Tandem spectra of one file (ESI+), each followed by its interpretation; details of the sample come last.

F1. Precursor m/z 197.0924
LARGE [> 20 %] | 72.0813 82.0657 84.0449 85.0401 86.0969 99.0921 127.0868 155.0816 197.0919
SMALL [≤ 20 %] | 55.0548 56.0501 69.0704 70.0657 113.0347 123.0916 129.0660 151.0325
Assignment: Ion formula C9H13N2O3+; adduct and structure open. Confidence 0.92. RT = 63 s CE 57.
Peaks:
  55.0548 = C4H7+
  56.0501 = C3H6N+
  69.0704 = C5H9+
  70.0657 = C4H8N+
  72.0813 = C4H10N+
  82.0657 = C5H8N+
  84.0449 = C4H6NO+
  85.0401 = C3H5N2O+
  99.0921 = C5H11N2+ loss of C4H2O3
  113.0347 = C4H5N2O2+ loss of C5H8O
  123.0916 = C7H11N2+ loss of C2H2O3
  127.0868 = C6H11N2O+ loss of C3H2O2
  129.0660 = C5H9N2O2+ loss of C4H4O
  155.0816 = C7H11N2O2+ loss of C2H2O
  197.0919 = precursor

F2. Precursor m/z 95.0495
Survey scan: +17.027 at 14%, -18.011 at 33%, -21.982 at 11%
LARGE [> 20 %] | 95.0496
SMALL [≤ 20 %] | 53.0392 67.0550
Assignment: Ion formula C6H7O+; adduct and structure open. Possibly formed in the source. Confidence 1.00. RT = 197 s CE 57.
Peaks:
  53.0392 = C4H5+ loss of C2H2O
  67.0550 = C5H7+ loss of CO
  95.0496 = precursor

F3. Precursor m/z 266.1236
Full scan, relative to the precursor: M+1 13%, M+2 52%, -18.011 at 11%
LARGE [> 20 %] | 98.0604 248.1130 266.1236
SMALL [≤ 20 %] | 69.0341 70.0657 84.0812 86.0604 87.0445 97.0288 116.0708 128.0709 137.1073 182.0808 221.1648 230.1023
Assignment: Ion formula C10H20NO7+; adduct and structure open. Likely class: Carboxylic acids and derivatives. Confidence 1.00. RT = 167 s CE 57.
Peaks:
  69.0341 = C4H5O+
  70.0657 = C4H8N+
  84.0812 = C5H10N+
  86.0604 = C4H8NO+
  87.0445 = C4H7O2+
  97.0288 = C5H5O2+
  98.0604 = C5H8NO+
  116.0708 = C5H10NO2+
  128.0709 = C6H10NO2+
  182.0808 = C9H12NO3+ loss of CH8O4
  230.1023 = C10H16NO5+ loss of 2 H2O
  248.1130 = C10H18NO6+ loss of H2O
  266.1236 = precursor

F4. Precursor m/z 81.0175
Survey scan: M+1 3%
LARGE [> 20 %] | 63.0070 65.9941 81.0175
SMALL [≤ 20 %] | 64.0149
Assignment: No annotation. RT = 89 s CE 57.

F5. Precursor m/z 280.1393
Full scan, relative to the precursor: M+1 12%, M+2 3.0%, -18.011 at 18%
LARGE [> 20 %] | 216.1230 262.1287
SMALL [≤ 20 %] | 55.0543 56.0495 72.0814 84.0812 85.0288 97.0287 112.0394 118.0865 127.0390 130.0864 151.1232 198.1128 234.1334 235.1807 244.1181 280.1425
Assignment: C11H22NO7+; most likely C11H21NO7 as [M+H]+. No structure assigned. Likely class: Carboxylic acids and derivatives. Confidence 0.95. RT = 161 s CE 57.
Structure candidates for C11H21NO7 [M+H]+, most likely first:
  N-(1-Deoxy-1-fructosyl)valine, CC(C)C(NCC1(O)OC(CO)C(O)C1O)C(=O)O, p=0.15
  CC(C)C(NCC(=O)C(O)C(O)C(O)CO)C(=O)O, p=0.08
  N-(1-deoxy-fructopyranos-1-yl)-valine betaine, CC(C)C(NCC1(O)OCC(O)C(O)C1O)C(=O)O, p=0.07
  other, p=0.70
Peaks:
  55.0543 = C4H7+
  56.0495 = C3H6N+
  72.0814 = C4H10N+
  84.0812 = C5H10N+
  85.0288 = C4H5O2+
  97.0287 = C5H5O2+
  112.0394 = C5H6NO2+
  118.0865 = C5H12NO2+
  127.0390 = C6H7O3+
  130.0864 = C6H12NO2+
  198.1128 = C10H16NO3+ loss of CH6O4
  216.1230 = C10H18NO4+ loss of CH2O2 + H2O
  234.1334 = C10H20NO5+ loss of CH2O2
  244.1181 = C11H18NO5+ loss of 2 H2O
  262.1287 = C11H20NO6+ loss of H2O
  280.1425 = precursor

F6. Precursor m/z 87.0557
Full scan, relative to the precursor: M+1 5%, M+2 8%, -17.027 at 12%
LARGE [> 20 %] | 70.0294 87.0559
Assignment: Ion formula C3H7N2O+; adduct and structure open. Confidence 0.99. RT = 170 s CE 57.
Structure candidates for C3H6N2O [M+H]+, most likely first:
  2-Imidazolidinone, O=C1NCCN1, p=0.23
  2-aminoprop-2-enamide, C=C(N)C(N)=O, p=0.05
  other, p=0.72
Peaks:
  70.0294 = C3H4NO+ loss of NH3
  87.0559 = precursor

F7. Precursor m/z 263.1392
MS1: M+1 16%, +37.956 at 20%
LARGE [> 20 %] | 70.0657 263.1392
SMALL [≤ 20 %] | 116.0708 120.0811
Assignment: Ion formula C14H19N2O3+; adduct and structure open. Likely class: Carboxylic acids and derivatives. Confidence 1.00. RT = 140 s CE 57.
Peaks:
  70.0657 = C4H8N+
  116.0708 = C5H10NO2+
  120.0811 = C8H10N+
  263.1392 = precursor

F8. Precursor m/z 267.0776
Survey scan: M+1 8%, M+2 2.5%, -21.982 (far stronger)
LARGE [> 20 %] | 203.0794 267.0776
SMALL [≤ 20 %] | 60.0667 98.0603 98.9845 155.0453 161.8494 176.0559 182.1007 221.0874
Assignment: C10H16N2NaO3S+; most likely C10H16N2O3S as [M+Na]+. No structure assigned. Likely class: Carboxylic acids and derivatives. This ion alone may not settle the call. Confidence 0.93. RT = 69 s CE 57.
Peaks:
  98.0603 = C5H8NO+
  155.0453 = C6H7N2O3+
  176.0559 = C7H9N2NaO2+•
  203.0794 = C9H12N2NaO2+ loss of CH4OS
  267.0776 = precursor

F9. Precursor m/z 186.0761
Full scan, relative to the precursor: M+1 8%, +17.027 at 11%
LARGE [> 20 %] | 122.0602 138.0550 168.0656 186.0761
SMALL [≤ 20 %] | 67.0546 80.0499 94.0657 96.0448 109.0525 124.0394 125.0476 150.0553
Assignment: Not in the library, but it fragments like a known compound (OCC(O)CNc1ccc(O)cc1) offset by +1.9793 = +O -CH2. That gives C8H11NO4 ([M+H]+). The scaffold is a hypothesis. RT = 112 s CE 57.
Peaks:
  109.0525 = C6H7NO+•
  122.0602 = C7H8NO+ loss of CH2O2 + H2O
  124.0394 = C6H6NO2+ loss of C2H6O2
  138.0550 = C7H8NO2+ loss of CH4O2
  150.0553 = C8H8NO2+ loss of 2 H2O
  168.0656 = C8H10NO3+ loss of H2O
  186.0761 = precursor

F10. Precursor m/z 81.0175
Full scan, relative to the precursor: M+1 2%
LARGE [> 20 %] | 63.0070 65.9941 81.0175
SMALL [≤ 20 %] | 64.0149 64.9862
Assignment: No annotation. RT = 80 s CE 57.

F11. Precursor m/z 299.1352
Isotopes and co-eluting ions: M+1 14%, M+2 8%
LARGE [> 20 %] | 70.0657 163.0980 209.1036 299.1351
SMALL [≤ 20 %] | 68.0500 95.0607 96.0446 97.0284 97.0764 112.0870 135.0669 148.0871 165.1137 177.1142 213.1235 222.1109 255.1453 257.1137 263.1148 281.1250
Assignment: C12H19N4O5+; most likely C12H18N4O5 as [M+H]+. No structure assigned. Confidence 0.80. RT = 162 s CE 57.
Peaks:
  68.0500 = C4H6N+
  70.0657 = C4H8N+
  95.0607 = C5H7N2+
  96.0446 = C5H6NO+
  97.0284 = C5H5O2+
  97.0764 = C5H9N2+
  112.0870 = C5H10N3+
  135.0669 = C6H7N4+
  148.0871 = C8H10N3+
  165.1137 = C8H13N4+
  177.1142 = C9H13N4+
  209.1036 = C9H13N4O2+ loss of C3H6O3
  213.1235 = C10H17N2O3+ loss of C2H2N2O2
  255.1453 = C11H19N4O3+ loss of CO2
  257.1137 = C11H17N2O5+ loss of CH2N2
  263.1148 = C12H15N4O3+ loss of 2 H2O
  281.1250 = C12H17N4O4+ loss of H2O
  299.1351 = precursor

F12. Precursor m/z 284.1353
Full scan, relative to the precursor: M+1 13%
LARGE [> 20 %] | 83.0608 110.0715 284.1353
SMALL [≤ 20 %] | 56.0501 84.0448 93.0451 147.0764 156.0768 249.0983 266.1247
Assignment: C11H18N5O4+; most likely C11H17N5O4 as [M+H]+. No structure assigned. Likely class: Carboxylic acids and derivatives. Confidence 1.00. RT = 179 s CE 57.
Structure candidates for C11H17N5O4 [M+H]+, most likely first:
  Histidylglutamine, NC(=O)CCC(NC(=O)C(N)Cc1c[nH]cn1)C(=O)O, p=0.45
  other, p=0.55
Peaks:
  56.0501 = C3H6N+
  83.0608 = C4H7N2+
  84.0448 = C4H6NO+
  93.0451 = C5H5N2+
  110.0715 = C5H8N3+
  147.0764 = C5H11N2O3+
  156.0768 = C6H10N3O2+
  249.0983 = C11H13N4O3+ loss of H2O + NH3
  266.1247 = C11H16N5O3+ loss of H2O
  284.1353 = precursor

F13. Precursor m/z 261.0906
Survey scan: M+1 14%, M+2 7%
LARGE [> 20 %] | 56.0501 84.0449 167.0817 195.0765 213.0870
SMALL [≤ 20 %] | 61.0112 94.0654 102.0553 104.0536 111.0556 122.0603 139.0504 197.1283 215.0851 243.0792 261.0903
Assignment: C10H17N2O4S+; most likely C10H16N2O4S as [M+H]+. No structure assigned. Confidence 0.97. RT = 66 s CE 57.
Structure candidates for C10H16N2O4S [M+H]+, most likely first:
  CSCCC1NC(=O)C(CCC(=O)O)NC1=O (in silico), p=0.17
  other, p=0.83
Peaks:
  56.0501 = C3H6N+
  61.0112 = C2H5S+
  84.0449 = C4H6NO+
  94.0654 = C6H8N+
  102.0553 = C4H8NO2+
  104.0536 = C4H10NS+
  111.0556 = C5H7N2O+
  122.0603 = C7H8NO+
  139.0504 = C6H7N2O2+
  167.0817 = C8H11N2O2+ loss of C2H6O2S
  195.0765 = C9H11N2O3+ loss of CH6OS
  197.1283 = C10H17N2O2+ loss of O2S
  213.0870 = C9H13N2O4+ loss of CH4S
  215.0851 = C9H15N2O2S+ loss of CH2O2
  261.0903 = precursor

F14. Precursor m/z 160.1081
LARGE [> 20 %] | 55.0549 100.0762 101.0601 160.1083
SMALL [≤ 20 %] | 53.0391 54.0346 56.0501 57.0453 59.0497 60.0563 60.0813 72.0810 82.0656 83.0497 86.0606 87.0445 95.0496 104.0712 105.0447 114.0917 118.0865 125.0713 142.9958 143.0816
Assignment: C6H14N3O2+; most likely C6H13N3O2 as [M+H]+. No structure assigned. Confidence 0.96. RT = 136 s CE 57.
Structure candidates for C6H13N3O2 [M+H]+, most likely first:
  delta-guanidinovaleric acid, N=C(N)NCCCCC(=O)O, p=0.31
  other, p=0.69
Peaks:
  53.0391 = C4H5+
  54.0346 = C3H4N+
  55.0549 = C4H7+
  56.0501 = C3H6N+
  57.0453 = C2H5N2+
  59.0497 = C3H7O+
  60.0813 = C3H10N+
  72.0810 = C4H10N+ loss of C2H4N2O2
  82.0656 = C5H8N+ loss of CH6N2O2
  83.0497 = C5H7O+ loss of CH7N3O
  86.0606 = C4H8NO+ loss of C2H6N2O
  87.0445 = C4H7O2+ loss of C2H7N3
  100.0762 = C5H10NO+ loss of CH4N2O
  101.0601 = C5H9O2+ loss of CH5N3
  104.0712 = C4H10NO2+ loss of C2H4N2
  118.0865 = C5H12NO2+ loss of CH2N2
  125.0713 = C6H9N2O+ loss of H2O + NH3
  143.0816 = C6H11N2O2+ loss of NH3
  160.1083 = precursor

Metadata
MS platform: Thermo Q Exactive HF hybrid Orbitrap
Sample metadata: material: bacterial growth medium; medium: Brain Heart Infusion; treatment: Tolterodinetartrate; run type: medium control; dose: 20 µM
Study: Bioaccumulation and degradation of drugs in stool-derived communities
